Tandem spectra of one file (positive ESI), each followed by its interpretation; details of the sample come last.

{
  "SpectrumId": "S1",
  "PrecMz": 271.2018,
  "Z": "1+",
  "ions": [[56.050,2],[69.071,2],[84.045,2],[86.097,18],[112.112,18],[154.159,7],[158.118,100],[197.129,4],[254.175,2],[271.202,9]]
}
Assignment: C14H27N2O3+; most likely C14H26N2O3 as [M+H]+. No structure assigned. Likely class: Carboxylic acids and derivatives. Confidence 0.97. CE 30.
Assigned peaks: 86.097 C5H12N+; 112.112 C7H14N+; 154.159 C10H20N+; 158.118 C8H16NO2+; 197.129 C10H17N2O2+ loss of C4H10O; 271.202 C14H27N2O3+ precursor
Possible structures for C14H26N2O3 [M+H]+ (probability): CC(C)CC(NC(C)C(=O)NC1CCCC1)C(=O)O: 45%; CC(C)CC(NC(C)C(=O)N1CCCCC1)C(=O)O: 19%; none of these: 36%

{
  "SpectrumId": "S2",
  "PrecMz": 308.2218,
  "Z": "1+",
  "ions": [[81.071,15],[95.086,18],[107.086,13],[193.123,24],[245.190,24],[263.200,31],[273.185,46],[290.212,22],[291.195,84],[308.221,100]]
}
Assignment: Composition C18H30NO3+; not identified further. Confidence 0.96. CE 30.
Assigned peaks: 81.071 C6H9+; 95.086 C7H11+; 107.086 C8H11+; 193.123 C12H17O2+; 245.190 C17H25O+ loss of CH5NO2; 263.200 C17H27O2+ loss of CH3NO; 273.185 C18H25O2+ loss of H2O + NH3; 290.212 C18H28NO2+ loss of H2O; 291.195 C18H27O3+ loss of NH3; 308.221 C18H30NO3+ precursor

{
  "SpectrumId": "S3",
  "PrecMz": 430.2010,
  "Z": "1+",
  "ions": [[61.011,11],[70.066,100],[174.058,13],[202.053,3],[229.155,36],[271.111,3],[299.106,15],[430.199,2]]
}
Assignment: C19H32N3O6S+; most likely C19H31N3O6S as [M+H]+. No structure assigned. Confidence 0.97. CE 30.
Assigned peaks: 61.011 C2H5S+; 70.066 C4H8N+; 174.058 C7H12NO2S+; 229.155 C11H21N2O3+; 299.106 C13H19N2O4S+; 430.199 C19H32N3O6S+ precursor

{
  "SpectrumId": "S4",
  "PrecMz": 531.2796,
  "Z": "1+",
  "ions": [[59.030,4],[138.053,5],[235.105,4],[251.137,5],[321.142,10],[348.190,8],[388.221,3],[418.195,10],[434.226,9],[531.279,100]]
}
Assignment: C25H40N4NaO7+; most likely C25H40N4O7 as [M+Na]+. No structure assigned. Confidence 0.95. CE 30.
Assigned peaks: 138.053 C5H9NNaO2+; 235.105 C10H16N2NaO3+; 251.137 C11H20N2NaO3+; 321.142 C14H22N2NaO5+; 348.190 C16H27N3NaO4+; 388.221 C19H31N3NaO4+; 418.195 C19H29N3NaO6+; 434.226 C20H33N3NaO6+ loss of C5H7NO; 531.279 C25H40N4NaO7+ precursor

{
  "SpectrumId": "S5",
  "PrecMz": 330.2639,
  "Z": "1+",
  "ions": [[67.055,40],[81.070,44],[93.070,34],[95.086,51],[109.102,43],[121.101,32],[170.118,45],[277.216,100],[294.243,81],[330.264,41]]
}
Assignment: Composition C18H36NO4+; not identified further. Confidence 1.00. CE 30.
Assigned peaks: 67.055 C5H7+; 81.070 C6H9+; 93.070 C7H9+; 95.086 C7H11+; 109.102 C8H13+; 121.101 C9H13+; 170.118 C9H16NO2+; 277.216 C18H29O2+ loss of 2 H2O + NH3; 294.243 C18H32NO2+ loss of 2 H2O; 330.264 C18H36NO4+ precursor

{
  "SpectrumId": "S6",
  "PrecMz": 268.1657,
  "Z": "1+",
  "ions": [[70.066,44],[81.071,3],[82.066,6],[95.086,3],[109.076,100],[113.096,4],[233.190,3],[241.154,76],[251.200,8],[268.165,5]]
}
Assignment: C13H22N3O3+; most likely C13H21N3O3 as [M+H]+. No structure assigned. Likely class: Carboxylic acids and derivatives. Confidence 0.96. CE 30.
Assigned peaks: 70.066 C4H8N+; 82.066 C5H8N+; 109.076 C6H9N2+; 113.096 C7H13O+; 241.154 C12H21N2O3+ loss of HCN; 268.165 C13H22N3O3+ precursor
Possible structures for C13H21N3O3 [M+H]+ (probability): CC(C)CC(NC(=O)C1CCCN1CC#N)C(=O)O (in silico): 13%; none of these: 87%

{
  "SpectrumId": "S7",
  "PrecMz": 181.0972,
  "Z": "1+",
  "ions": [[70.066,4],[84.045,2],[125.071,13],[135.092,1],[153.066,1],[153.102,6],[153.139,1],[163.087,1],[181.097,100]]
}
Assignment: Composition C9H13N2O2+; not identified further. May be an in-source fragment. Confidence 1.00. CE 30.
Assigned peaks: 70.066 C4H8N+; 84.045 C4H6NO+ loss of C5H7NO; 125.071 C6H9N2O+ loss of C3H4O; 135.092 C8H11N2+ loss of CH2O2; 153.066 C7H9N2O2+ loss of C2H4; 153.102 C8H13N2O+ loss of CO; 163.087 C9H11N2O+ loss of H2O; 181.097 C9H13N2O2+ precursor

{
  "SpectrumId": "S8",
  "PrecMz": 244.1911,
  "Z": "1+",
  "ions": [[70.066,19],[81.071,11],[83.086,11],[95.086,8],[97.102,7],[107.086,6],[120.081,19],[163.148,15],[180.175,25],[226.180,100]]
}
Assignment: C13H26NO3+; most likely C13H25NO3 as [M+H]+. No structure assigned. Likely class: Fatty Acyls. Confidence 0.97. CE 30.
Assigned peaks: 70.066 C4H8N+; 81.071 C6H9+; 83.086 C6H11+; 95.086 C7H11+; 97.102 C7H13+; 107.086 C8H11+; 120.081 C8H10N+; 163.148 C12H19+ loss of CH7NO3; 180.175 C12H22N+ loss of CH2O2 + H2O; 226.180 C13H24NO2+ loss of H2O
Possible structures for C13H25NO3 [M+H]+ (probability): 13-amino-13-oxotridecanoic acid, NC(=O)CCCCCCCCCCCC(=O)O (in silico): 21%; none of these: 79%

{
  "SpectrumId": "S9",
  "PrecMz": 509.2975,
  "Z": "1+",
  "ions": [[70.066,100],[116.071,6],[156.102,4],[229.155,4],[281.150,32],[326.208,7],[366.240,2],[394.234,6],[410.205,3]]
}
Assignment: C25H41N4O7+; most likely C25H40N4O7 as [M+H]+. No structure assigned. Confidence 0.92. CE 30.
Assigned peaks: 70.066 C4H8N+; 116.071 C5H10NO2+; 229.155 C11H21N2O3+; 281.150 C14H21N2O4+; 326.208 C16H28N3O4+; 394.234 C20H32N3O5+

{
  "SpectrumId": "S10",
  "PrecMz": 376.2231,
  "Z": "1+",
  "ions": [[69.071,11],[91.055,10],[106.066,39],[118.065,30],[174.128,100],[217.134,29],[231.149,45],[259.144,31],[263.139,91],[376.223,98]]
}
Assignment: Ion formula probably C20H30N3O4+. Likely class: Carboxylic acids and derivatives. Confidence 0.88. CE 30.
Assigned peaks: 69.071 C5H9+; 91.055 C7H7+; 106.066 C7H8N+; 118.065 C8H8N+; 174.128 C12H16N+; 217.134 C13H17N2O+; 231.149 C14H19N2O+; 259.144 C15H19N2O2+; 263.139 C14H19N2O3+; 376.223 C20H30N3O4+ precursor

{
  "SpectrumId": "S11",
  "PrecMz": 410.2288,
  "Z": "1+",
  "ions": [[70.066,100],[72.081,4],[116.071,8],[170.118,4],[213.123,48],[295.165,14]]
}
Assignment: C20H32N3O6+; most likely C20H31N3O6 as [M+H]+. No structure assigned. Likely class: Carboxylic acids and derivatives. Confidence 0.99. CE 30.
Assigned peaks: 70.066 C4H8N+; 116.071 C5H10NO2+; 213.123 C10H17N2O3+; 295.165 C15H23N2O4+
Possible structures for C20H31N3O6 [M+H]+ (probability): CC(C)(C)OC(=O)N1CCCC1C(=O)N1CCCC1C(=O)N1CCCC1C(=O)O: 10%; CC(C)C(=O)C(=O)NC(C(=O)N1CCCC1C(=O)N1CCCC1C(=O)O)C(C)C (in silico): 6%; none of these: 84%

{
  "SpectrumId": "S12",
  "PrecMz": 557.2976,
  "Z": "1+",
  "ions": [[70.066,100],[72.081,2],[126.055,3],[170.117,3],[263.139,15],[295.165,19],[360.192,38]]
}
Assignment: C29H41N4O7+; most likely C29H40N4O7 as [M+H]+. No structure assigned. Likely class: Polypeptides. Confidence 0.98. CE 30.
Assigned peaks: 70.066 C4H8N+; 263.139 C14H19N2O3+; 295.165 C15H23N2O4+; 360.192 C19H26N3O4+

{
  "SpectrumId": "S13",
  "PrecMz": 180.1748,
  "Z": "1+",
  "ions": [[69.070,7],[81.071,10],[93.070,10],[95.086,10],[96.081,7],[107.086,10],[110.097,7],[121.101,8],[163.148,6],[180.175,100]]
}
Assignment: Composition C12H22N+; not identified further. Confidence 1.00. CE 30.
Assigned peaks: 69.070 C5H9+; 81.071 C6H9+ loss of C6H13N; 93.070 C7H9+ loss of C5H13N; 95.086 C7H11+ loss of C5H11N; 96.081 C6H10N+ loss of C6H12; 107.086 C8H11+ loss of C4H11N; 110.097 C7H12N+ loss of C5H10; 121.101 C9H13+ loss of C3H9N; 163.148 C12H19+ loss of NH3; 180.175 C12H22N+ precursor

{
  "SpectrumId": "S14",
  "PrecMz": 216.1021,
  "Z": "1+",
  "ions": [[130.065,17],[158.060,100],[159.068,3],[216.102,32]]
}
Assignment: Composition C13H14NO2+; not identified further. May be an in-source fragment. Confidence 1.00. CE 30.
Assigned peaks: 130.065 C9H8N+ loss of C4H6O2; 158.060 C10H8NO+ loss of C3H6O; 216.102 C13H14NO2+ precursor

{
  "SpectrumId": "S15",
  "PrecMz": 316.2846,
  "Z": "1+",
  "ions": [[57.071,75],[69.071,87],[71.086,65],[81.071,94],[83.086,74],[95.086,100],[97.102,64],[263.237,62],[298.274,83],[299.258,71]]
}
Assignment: Composition C18H38NO3+; not identified further. Confidence 1.00. CE 30.
Assigned peaks: 57.071 C4H9+; 69.071 C5H9+; 71.086 C5H11+; 81.071 C6H9+; 83.086 C6H11+; 95.086 C7H11+; 97.102 C7H13+; 263.237 C18H31O+ loss of 2 H2O + NH3; 298.274 C18H36NO2+ loss of H2O; 299.258 C18H35O3+ loss of NH3

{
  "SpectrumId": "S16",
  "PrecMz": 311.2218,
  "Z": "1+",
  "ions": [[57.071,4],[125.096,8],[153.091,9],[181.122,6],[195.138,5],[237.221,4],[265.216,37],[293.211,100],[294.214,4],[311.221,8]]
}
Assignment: Composition C18H31O4+; not identified further. Confidence 1.00. CE 30.
Assigned peaks: 57.071 C4H9+; 125.096 C8H13O+; 153.091 C9H13O2+; 181.122 C11H17O2+; 195.138 C12H19O2+; 237.221 C16H29O+ loss of C2H2O3; 265.216 C17H29O2+ loss of CH2O2; 293.211 C18H29O3+ loss of H2O; 311.221 C18H31O4+ precursor

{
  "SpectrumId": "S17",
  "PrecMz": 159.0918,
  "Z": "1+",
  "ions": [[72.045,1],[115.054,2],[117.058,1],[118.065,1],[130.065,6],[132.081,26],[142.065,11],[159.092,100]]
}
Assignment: C10H11N2+; most likely C10H10N2 as [M+H]+. No structure assigned. Confidence 0.81. CE 30.
Assigned peaks: 115.054 C9H7+ loss of CH4N2; 130.065 C9H8N+ loss of CH3N; 132.081 C9H10N+ loss of HCN; 142.065 C10H8N+ loss of NH3; 159.092 C10H11N2+ precursor
Possible structures for C10H10N2 [M+H]+ (probability): 1,2,3,4-tetrahydropyrrolo[2,3-b]indole, c1ccc2c3c([nH]c2c1)NCC3: 15%; none of these: 85%

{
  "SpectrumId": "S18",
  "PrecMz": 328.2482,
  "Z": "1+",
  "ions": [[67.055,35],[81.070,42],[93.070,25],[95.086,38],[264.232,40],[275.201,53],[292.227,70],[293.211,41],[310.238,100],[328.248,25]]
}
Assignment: Composition C18H34NO4+; not identified further. Confidence 1.00. CE 30.
Assigned peaks: 67.055 C5H7+; 81.070 C6H9+; 93.070 C7H9+; 95.086 C7H11+; 264.232 C17H30NO+ loss of CH2O2 + H2O; 275.201 C18H27O2+ loss of 2 H2O + NH3; 292.227 C18H30NO2+ loss of 2 H2O; 293.211 C18H29O3+ loss of H2O + NH3; 310.238 C18H32NO3+ loss of H2O; 328.248 C18H34NO4+ precursor

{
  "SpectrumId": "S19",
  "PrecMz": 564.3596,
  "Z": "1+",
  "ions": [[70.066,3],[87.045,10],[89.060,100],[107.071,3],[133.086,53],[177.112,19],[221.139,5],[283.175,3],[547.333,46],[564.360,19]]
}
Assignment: dodecaethylene glycol, C24H50O13, [M+NH4]+, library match (level 2). SMILES C(COCCOCCOCCOCCOCCOCCOCCOCCOCCOCCO)OCCO. Compound class: Organic oxygen compounds > Organooxygen compounds. CE 30.
Assigned peaks: 87.045 C4H7O2+; 89.060 C4H9O2+; 133.086 C6H13O3+; 177.112 C8H17O4+; 221.139 C10H21O5+; 547.333 C24H51O13+ loss of NH3; 564.360 C24H54NO13+ precursor

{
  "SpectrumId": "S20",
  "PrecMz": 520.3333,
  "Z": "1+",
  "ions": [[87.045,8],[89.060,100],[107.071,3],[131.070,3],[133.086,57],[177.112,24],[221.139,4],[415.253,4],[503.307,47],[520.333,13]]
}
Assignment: C22H46O12, seen as [M+NH4]+; assigned to undecaethylene glycol, OCCOCCOCCOCCOCCOCCOCCOCCOCCOCCOCCO. Likely class: Organooxygen compounds. Confidence 0.95. CE 30.
Assigned peaks: 87.045 C4H7O2+; 89.060 C4H9O2+; 133.086 C6H13O3+; 177.112 C8H17O4+; 503.307 C22H47O12+ loss of NH3; 520.333 C22H50NO12+ precursor
Possible structures for C22H46O12 [M+NH4]+ (probability): undecaethylene glycol, OCCOCCOCCOCCOCCOCCOCCOCCOCCOCCOCCO: 95%; none of these: 5%
